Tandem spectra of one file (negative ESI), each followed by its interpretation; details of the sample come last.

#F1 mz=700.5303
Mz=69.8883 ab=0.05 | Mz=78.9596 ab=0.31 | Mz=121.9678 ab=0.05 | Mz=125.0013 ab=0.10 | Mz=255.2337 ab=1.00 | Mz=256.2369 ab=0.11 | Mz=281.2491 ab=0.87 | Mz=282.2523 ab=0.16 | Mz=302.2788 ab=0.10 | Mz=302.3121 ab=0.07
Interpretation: Assigned ions: 281.2491 C18H33O2-, 255.2337 C16H31O2-. Likely formula C39H76NO7P ([M-H]-, ion C39H75NO7P-). Class: Glycerophospholipids. RT = 16.3 min Collision energy 40.

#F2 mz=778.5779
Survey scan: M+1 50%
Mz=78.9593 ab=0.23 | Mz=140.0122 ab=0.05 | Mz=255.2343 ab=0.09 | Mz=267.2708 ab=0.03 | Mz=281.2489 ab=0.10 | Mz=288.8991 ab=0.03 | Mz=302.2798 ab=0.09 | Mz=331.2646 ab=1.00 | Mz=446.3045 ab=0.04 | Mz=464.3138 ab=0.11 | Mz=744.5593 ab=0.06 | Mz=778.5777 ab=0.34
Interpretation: Peaks explained: 331.2646 C22H35O2-, 281.2489 C18H33O2-, 78.9593 O3P-. Likely formula C45H82NO7P ([M-H]-, ion C45H81NO7P-). Class: Glycerophospholipids. RT = 16.2 min Collision energy 40.

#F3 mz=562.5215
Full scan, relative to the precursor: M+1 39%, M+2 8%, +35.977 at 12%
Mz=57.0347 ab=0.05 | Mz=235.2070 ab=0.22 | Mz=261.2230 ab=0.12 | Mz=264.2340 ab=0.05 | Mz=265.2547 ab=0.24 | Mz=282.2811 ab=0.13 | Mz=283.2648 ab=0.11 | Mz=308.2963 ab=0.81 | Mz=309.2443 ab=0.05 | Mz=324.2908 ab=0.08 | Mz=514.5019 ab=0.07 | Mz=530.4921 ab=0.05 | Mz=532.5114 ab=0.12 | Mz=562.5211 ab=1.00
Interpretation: Assigned ions: 308.2963 C20H38NO-, 282.2811 C18H36NO-, 265.2547 C18H33O-, 235.2070 C16H27O-. The ion is C36H68NO3-. RT = 16.4 min Collision energy 40.

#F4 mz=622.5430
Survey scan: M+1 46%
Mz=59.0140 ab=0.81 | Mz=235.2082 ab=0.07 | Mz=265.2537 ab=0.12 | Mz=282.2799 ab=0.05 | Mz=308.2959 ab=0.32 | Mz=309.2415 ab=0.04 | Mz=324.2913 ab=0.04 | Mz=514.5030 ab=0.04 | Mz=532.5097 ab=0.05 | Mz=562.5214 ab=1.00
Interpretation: The ion is C38H72NO5-. Class: Fatty Acyls. RT = 16.3 min Collision energy 40.

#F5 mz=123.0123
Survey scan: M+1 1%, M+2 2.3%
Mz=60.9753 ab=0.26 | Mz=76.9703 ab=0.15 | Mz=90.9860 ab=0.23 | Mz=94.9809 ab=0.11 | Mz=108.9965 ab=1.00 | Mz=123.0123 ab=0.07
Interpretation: Fragment formulas: 108.9965 C2H5O3S-, 94.9809 CH3O3S-, 90.9860 C2H3O2S-, 76.9703 CHO2S-, 60.9753 CHOS-. Ion formula probably C3H7O3S-. RT = 16.2 min Collision energy 40.

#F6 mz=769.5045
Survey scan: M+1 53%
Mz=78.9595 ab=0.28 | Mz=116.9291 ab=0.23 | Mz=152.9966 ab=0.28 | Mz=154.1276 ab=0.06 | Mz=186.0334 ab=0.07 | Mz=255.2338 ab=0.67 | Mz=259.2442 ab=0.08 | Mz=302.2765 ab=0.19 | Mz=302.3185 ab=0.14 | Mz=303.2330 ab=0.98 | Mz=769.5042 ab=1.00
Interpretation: Fragment formulas: 303.2330 C20H31O2-, 259.2442 C19H31-, 255.2338 C16H31O2-, 152.9966 C3H6O5P-, 78.9595 O3P-. [M-H]- of PG 16:0_20:4, C42H75O10P (rule-based lipid annotation). RT = 16.2 min Collision energy 40.

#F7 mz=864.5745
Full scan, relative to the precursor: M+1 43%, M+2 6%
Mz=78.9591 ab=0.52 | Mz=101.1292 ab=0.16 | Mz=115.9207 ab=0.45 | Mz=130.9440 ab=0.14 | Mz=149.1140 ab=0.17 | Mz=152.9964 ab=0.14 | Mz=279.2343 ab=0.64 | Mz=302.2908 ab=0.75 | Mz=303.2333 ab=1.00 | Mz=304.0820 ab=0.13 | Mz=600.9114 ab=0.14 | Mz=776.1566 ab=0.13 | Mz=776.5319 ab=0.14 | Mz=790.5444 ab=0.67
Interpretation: Fragment formulas: 303.2333 C20H31O2-, 279.2343 C18H31O2-, 78.9591 O3P-. phosphatidylcholine; PC 18:2_20:4; C46H80NO8P; [M+CH3COO]-. RT = 16.1 min Collision energy 40.

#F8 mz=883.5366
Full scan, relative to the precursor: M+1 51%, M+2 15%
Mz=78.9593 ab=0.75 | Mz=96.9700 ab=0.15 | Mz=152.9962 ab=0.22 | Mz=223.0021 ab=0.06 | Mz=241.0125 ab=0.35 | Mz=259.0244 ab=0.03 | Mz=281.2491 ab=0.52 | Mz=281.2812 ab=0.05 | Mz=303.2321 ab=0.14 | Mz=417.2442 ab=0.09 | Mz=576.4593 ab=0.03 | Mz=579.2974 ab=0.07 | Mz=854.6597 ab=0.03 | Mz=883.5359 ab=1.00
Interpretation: Assigned ions: 281.2491 C18H33O2-, 241.0125 C6H10O8P-, 152.9962 C3H6O5P-, 78.9593 O3P-. phosphatidylinositol; PI 18:1_20:4; C47H81O13P; [M-H]-. RT = 16.3 min Collision energy 40.

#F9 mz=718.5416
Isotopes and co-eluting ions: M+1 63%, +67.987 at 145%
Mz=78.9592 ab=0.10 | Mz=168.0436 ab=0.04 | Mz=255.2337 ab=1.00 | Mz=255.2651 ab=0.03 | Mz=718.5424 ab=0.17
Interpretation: Main product ions: 255.2337 C16H31O2-, 78.9592 O3P-. The ion is C39H77NO8P-. Class: Glycerophospholipids. RT = 15.9 min Collision energy 40.

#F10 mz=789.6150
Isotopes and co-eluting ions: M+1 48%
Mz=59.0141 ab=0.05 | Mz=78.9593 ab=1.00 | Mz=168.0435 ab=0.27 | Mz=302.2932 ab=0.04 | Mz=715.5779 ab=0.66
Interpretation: Main product ions: 715.5779 C40H80N2O6P-, 168.0435 C4H11NO4P-, 78.9593 O3P-. Lipid SM 36:1;O2 (C41H83N2O6P, [M+CH3COO]-); chains and positions are not fixed. RT = 15.9 min Collision energy 40.

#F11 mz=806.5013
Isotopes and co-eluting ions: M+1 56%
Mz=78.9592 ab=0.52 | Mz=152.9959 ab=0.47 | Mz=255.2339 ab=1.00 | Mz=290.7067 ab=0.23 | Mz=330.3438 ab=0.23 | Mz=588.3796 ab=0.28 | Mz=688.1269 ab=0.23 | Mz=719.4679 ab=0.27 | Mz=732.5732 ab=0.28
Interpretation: Fragment formulas: 719.4679 C41H68O8P-, 255.2339 C16H31O2-, 152.9959 C3H6O5P-, 78.9592 O3P-. Likely formula C44H74NO10P ([M-H]-, ion C44H73NO10P-). Class: Glycerophospholipids. RT = 15.7 min Collision energy 40.

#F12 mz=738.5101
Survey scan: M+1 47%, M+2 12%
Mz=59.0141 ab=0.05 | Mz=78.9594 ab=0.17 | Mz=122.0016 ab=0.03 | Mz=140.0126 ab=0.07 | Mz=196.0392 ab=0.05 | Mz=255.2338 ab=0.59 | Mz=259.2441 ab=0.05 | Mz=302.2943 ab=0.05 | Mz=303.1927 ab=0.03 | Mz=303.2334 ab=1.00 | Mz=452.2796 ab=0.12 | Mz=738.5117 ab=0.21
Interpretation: Peaks explained: 303.2334 C20H31O2-, 255.2338 C16H31O2-, 78.9594 O3P-. Lipid: PE 16:0_20:4 (C41H74NO8P, [M-H]-). RT = 16.3 min Collision energy 40.

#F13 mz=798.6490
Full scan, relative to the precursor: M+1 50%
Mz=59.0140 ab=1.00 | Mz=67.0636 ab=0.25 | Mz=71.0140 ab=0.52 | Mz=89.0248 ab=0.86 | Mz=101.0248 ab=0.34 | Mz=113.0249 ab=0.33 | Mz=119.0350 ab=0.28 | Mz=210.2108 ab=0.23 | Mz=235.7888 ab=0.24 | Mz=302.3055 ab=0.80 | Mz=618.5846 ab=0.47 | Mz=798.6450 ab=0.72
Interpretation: Fragments: 89.0248 C3H5O3-, 59.0140 C2H3O2-. Lipid HexCer 40:1;O3 (C46H89NO9, [M-H]-); chains and positions are not fixed. RT = 15.7 min Collision energy 40.

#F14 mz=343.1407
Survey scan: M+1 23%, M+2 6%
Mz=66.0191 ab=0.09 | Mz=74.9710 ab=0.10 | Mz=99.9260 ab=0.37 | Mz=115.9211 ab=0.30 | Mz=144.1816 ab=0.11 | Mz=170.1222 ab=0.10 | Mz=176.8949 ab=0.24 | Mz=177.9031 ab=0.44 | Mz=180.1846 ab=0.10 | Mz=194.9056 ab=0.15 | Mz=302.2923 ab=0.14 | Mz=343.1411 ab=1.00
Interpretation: Unassigned. RT = 15.9 min Collision energy 40.

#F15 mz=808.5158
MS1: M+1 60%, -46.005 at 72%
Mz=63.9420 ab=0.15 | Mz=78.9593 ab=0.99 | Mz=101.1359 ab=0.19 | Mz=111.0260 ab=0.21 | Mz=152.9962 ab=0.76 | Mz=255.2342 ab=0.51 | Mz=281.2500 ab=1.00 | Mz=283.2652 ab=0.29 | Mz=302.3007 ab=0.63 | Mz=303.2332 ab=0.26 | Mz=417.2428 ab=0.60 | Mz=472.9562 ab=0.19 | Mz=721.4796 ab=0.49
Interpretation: Fragments are those of a phosphatidylserine. Mass fits PS 18:1_20:4, C44H76NO10P, as [M-H]-. RT = 16.4 min Collision energy 40.

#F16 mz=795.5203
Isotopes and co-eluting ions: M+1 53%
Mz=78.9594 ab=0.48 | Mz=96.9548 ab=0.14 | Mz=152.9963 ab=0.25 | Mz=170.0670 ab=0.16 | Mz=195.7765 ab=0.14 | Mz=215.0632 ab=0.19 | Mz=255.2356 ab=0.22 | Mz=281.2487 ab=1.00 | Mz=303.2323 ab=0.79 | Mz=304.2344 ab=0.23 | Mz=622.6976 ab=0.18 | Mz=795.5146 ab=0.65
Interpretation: Fragments: 281.2487 C18H33O2-, 152.9963 C3H6O5P-, 78.9594 O3P-. [M-H]- of PG 18:1_20:4, C44H77O10P (rule-based lipid annotation). Chain lengths come from the fragments; sn-positions and double-bond positions are open. RT = 16.4 min Collision energy 40.

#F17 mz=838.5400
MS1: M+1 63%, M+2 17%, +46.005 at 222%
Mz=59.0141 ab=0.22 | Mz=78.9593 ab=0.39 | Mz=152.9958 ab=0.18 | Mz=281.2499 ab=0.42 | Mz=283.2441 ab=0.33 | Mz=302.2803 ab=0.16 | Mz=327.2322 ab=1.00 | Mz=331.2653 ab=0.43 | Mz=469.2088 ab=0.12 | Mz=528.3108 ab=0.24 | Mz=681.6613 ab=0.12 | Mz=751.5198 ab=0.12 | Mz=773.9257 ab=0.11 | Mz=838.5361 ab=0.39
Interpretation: Level 3: PE 22:4_22:6 | C49H78NO8P | [M-H]-. RT = 16.3 min Collision energy 40.

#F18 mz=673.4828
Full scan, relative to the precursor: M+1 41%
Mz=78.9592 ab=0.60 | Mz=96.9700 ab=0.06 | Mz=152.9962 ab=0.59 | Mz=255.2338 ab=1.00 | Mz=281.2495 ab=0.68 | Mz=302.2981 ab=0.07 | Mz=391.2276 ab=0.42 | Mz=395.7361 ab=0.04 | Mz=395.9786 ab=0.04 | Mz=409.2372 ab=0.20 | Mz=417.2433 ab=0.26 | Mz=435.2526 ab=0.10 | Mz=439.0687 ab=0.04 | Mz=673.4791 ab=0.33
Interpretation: Assigned ions: 281.2495 C18H33O2-, 255.2338 C16H31O2-, 78.9592 O3P-. PA 16:0_18:1, C37H71O8P, [M-H]-; phosphatidic acid by its class-specific fragments. RT = 16.2 min Collision energy 40.

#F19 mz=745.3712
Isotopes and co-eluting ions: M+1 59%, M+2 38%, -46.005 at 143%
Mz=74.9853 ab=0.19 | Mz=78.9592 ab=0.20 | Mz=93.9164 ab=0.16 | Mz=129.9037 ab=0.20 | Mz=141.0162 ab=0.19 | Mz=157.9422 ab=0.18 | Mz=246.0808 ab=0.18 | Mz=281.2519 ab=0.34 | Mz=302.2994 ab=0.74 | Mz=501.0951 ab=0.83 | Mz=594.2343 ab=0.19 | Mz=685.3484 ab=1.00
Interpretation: No annotation. RT = 15.8 min Collision energy 40.

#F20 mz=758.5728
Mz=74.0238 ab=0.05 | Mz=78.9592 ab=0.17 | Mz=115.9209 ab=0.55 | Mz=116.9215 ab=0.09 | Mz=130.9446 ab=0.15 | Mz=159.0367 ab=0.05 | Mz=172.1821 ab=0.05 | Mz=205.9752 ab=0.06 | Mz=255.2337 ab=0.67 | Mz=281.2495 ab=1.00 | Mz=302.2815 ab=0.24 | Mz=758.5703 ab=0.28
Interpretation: Main product ions: 281.2495 C18H33O2-, 255.2337 C16H31O2-. Likely formula C42H82NO8P ([M-H]-, ion C42H81NO8P-). Class: Glycerophospholipids. RT = 16.1 min Collision energy 40.

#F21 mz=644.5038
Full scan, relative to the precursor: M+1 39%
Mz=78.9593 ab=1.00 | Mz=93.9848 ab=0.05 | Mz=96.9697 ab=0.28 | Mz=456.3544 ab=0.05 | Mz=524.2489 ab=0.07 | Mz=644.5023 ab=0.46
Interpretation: Fragments: 96.9697 H2O4P-, 78.9593 O3P-. The ion is C36H71NO6P-. Class: Sphingolipids. RT = 15.8 min Collision energy 40.

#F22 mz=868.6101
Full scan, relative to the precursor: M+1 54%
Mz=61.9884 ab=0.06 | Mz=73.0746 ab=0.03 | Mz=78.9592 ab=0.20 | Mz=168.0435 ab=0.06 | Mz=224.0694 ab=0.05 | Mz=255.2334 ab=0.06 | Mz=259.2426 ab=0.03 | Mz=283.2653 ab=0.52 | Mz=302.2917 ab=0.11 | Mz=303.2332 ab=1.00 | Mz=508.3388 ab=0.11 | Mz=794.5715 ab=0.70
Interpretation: Head-group and chain ions give phosphatidylcholine: PC 18:0_20:4, C46H84NO8P, [M+CH3COO]-. RT = 16.4 min Collision energy 40.

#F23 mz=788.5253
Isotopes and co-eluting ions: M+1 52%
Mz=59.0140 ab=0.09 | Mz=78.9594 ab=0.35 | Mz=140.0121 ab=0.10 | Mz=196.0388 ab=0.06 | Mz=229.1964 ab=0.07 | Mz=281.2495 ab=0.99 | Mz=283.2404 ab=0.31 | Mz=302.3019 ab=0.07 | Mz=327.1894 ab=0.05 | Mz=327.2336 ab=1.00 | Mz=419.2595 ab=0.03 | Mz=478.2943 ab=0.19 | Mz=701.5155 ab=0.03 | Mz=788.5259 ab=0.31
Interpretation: Main product ions: 478.2943 C23H45NO7P-, 327.2336 C22H31O2-, 281.2495 C18H33O2-, 78.9594 O3P-. Lipid: PE 18:1_22:6 (C45H76NO8P, [M-H]-). RT = 16.3 min Collision energy 40.

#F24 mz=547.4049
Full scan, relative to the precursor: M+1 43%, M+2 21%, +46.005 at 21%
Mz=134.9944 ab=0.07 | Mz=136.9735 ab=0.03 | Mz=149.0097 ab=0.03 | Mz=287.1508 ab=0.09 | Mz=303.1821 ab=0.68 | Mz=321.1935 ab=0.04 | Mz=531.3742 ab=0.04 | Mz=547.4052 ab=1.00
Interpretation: Main product ions: 303.1821 C15H27O6-, 287.1508 C14H23O6-. Level 4: C30H59O6S-. RT = 16.2 min Collision energy 40.

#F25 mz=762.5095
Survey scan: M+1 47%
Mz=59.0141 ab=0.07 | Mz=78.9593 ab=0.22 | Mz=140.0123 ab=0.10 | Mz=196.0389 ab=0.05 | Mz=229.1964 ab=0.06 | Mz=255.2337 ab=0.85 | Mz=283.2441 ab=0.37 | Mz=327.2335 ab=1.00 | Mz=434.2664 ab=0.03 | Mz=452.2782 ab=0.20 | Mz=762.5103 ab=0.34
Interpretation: Assigned ions: 327.2335 C22H31O2-, 283.2441 C21H31-, 255.2337 C16H31O2-. PE 16:0_22:6, C43H74NO8P, [M-H]-; phosphatidylethanolamine by its class-specific fragments. Double-bond positions are not determined. RT = 16.2 min Collision energy 40.

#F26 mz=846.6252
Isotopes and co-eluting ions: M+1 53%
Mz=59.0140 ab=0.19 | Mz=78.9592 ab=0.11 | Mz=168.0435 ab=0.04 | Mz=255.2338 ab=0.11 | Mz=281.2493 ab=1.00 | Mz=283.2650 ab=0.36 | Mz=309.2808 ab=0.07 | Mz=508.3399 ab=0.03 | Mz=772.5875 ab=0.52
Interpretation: Main product ions: 772.5875 C43H83NO8P-, 283.2650 C18H35O2-, 281.2493 C18H33O2-, 59.0140 C2H3O2-. phosphatidylcholine; PC 18:0_18:1; C44H86NO8P; [M+CH3COO]-. RT = 16.2 min Collision energy 40.

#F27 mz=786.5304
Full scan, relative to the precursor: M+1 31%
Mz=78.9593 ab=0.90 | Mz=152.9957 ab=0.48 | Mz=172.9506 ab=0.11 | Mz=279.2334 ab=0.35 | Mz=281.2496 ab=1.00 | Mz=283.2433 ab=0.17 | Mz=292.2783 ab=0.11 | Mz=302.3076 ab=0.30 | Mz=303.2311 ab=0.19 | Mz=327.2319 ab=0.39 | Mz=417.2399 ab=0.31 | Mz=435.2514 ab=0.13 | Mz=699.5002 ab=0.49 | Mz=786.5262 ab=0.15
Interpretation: Assigned ions: 699.5002 C39H72O8P-, 281.2496 C18H33O2-, 78.9593 O3P-. Head-group and chain ions give phosphatidylserine: PS 18:1_18:1, C42H78NO10P, [M-H]-. RT = 15.5 min Collision energy 40.

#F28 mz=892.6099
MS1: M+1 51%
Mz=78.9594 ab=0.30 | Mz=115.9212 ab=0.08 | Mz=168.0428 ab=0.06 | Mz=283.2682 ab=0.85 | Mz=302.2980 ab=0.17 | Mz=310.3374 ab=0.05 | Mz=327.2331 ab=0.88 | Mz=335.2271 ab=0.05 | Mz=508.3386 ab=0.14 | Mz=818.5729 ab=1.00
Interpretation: Main product ions: 818.5729 C47H81NO8P-, 327.2331 C22H31O2-, 78.9594 O3P-. Likely formula C48H84NO8P ([M+CH3COO]-, ion C50H87NO10P-). Class: Glycerophospholipids. RT = 16.1 min Collision energy 40.

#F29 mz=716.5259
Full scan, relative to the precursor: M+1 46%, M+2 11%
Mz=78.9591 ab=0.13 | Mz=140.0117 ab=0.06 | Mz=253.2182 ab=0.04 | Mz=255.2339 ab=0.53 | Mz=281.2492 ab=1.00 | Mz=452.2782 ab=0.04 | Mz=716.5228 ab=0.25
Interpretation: Assigned ions: 281.2492 C18H33O2-, 255.2339 C16H31O2-, 140.0117 C2H7NO4P-, 78.9591 O3P-. phosphatidylethanolamine; PE 16:0_18:1; C39H76NO8P; [M-H]-. Chain lengths come from the fragments; sn-positions and double-bond positions are open. RT = 15.6 min Collision energy 40.

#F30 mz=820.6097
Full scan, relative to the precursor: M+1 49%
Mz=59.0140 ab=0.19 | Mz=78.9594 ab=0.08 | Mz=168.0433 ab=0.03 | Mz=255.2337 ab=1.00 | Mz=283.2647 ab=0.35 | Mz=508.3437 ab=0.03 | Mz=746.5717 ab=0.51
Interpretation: PC 16:0_18:0, C42H84NO8P, [M+CH3COO]-; phosphatidylcholine by its class-specific fragments. Branching and the place of the chain on the backbone are not determined. RT = 15.9 min Collision energy 40.

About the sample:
Sample origin: Mus musculus
Instrument: Thermo Q Exactive HF hybrid Orbitrap
Material: anterior cingulate cortex
Genotype: FMR1 knockout
This injection: chromatography: Reversed phase; Thermo Hypersil GOLD aQ (100 x 2.1mm,1.9um); treatment: KO
Dataset: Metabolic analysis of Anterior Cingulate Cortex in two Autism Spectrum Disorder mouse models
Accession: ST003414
